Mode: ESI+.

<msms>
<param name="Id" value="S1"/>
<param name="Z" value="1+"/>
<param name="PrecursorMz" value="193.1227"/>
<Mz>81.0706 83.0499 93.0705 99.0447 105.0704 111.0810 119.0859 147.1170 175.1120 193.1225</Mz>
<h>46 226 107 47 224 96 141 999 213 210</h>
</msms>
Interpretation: Ion formula C12H17O2+; adduct and structure open. RT 2.7 min.
Peak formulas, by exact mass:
  81.0706 C6H9+
  83.0499 C5H7O+
  93.0705 C7H9+
  99.0447 C5H7O2+ (C7H10 lost)
  105.0704 C8H9+ (C4H8O2 lost)
  111.0810 C7H11O+ (C5H6O lost)
  119.0859 C9H11+ (C3H6O2 lost)
  147.1170 C11H15+ (CH2O2 lost)
  175.1120 C12H15O+ (H2O lost)
  193.1225 C12H17O2+ (precursor)

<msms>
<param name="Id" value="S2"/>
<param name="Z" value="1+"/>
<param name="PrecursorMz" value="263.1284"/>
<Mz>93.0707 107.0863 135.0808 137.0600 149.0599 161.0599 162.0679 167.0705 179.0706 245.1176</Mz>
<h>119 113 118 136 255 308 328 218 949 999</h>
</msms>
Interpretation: Ion formula C15H19O4+; adduct and structure open. RT 2.8 min.
Peak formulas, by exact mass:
  93.0707 C7H9+
  107.0863 C8H11+
  135.0808 C9H11O+
  137.0600 C8H9O2+
  149.0599 C9H9O2+
  161.0599 C10H9O2+
  162.0679 C10H10O2+•
  167.0705 C9H11O3+ (C6H8O lost)
  179.0706 C10H11O3+ (C5H8O lost)
  245.1176 C15H17O3+ (H2O lost)

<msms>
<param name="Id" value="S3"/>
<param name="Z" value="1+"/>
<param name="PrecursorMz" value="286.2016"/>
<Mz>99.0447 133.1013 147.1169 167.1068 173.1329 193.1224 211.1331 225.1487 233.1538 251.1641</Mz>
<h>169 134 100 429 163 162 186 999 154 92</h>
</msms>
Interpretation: Ion formula C15H28NO4+; adduct and structure open. RT 2.8 min.
Peak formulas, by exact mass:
  99.0447 C5H7O2+
  133.1013 C10H13+
  147.1169 C11H15+
  167.1068 C10H15O2+
  173.1329 C13H17+
  193.1224 C12H17O2+ (C3H11NO2 lost)
  211.1331 C12H19O3+ (C3H9NO lost)
  225.1487 C13H21O3+ (C2H7NO lost)
  233.1538 C15H21O2+ (2 H2O + NH3 lost)
  251.1641 C15H23O3+ (H2O + NH3 lost)

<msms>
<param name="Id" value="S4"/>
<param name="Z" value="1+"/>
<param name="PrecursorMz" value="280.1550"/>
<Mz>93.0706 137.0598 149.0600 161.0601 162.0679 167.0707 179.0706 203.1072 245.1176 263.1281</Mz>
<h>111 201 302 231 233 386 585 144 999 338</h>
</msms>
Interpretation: Likely formula C15H18O4 ([M+NH4]+, ion C15H22NO4+). RT 2.8 min.
Peak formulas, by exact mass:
  93.0706 C7H9+
  137.0598 C8H9O2+
  149.0600 C9H9O2+
  161.0601 C10H9O2+
  162.0679 C10H10O2+•
  167.0707 C9H11O3+
  179.0706 C10H11O3+
  203.1072 C13H15O2+ (C2H7NO2 lost)
  245.1176 C15H17O3+ (H2O + NH3 lost)
  263.1281 C15H19O4+ (NH3 lost)

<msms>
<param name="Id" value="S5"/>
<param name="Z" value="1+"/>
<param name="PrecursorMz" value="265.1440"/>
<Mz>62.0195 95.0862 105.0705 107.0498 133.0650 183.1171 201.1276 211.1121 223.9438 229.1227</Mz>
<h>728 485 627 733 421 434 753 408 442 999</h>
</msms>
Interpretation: Likely formula C15H20O4 ([M+H]+, ion C15H21O4+). RT 2.9 min.
Peak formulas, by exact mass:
  95.0862 C7H11+
  105.0705 C8H9+
  107.0498 C7H7O+
  133.0650 C9H9O+
  183.1171 C14H15+ (CH6O4 lost)
  201.1276 C14H17O+ (CH2O2 + H2O lost)
  211.1121 C15H15O+ (3 H2O lost)
  229.1227 C15H17O2+ (2 H2O lost)

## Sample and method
Species: Globba schomburgkii
Instrument: Q Exactive
Preparation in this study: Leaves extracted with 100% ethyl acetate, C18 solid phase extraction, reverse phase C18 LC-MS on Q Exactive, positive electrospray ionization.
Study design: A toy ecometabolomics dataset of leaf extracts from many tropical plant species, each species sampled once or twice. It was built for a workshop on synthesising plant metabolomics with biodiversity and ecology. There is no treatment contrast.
Sample: method: Q Exactive, reverse phase C18, ESI positive; extract: ethyl acetate (100%); material: leaves
Study: sdiv ecometabolomics toydataset
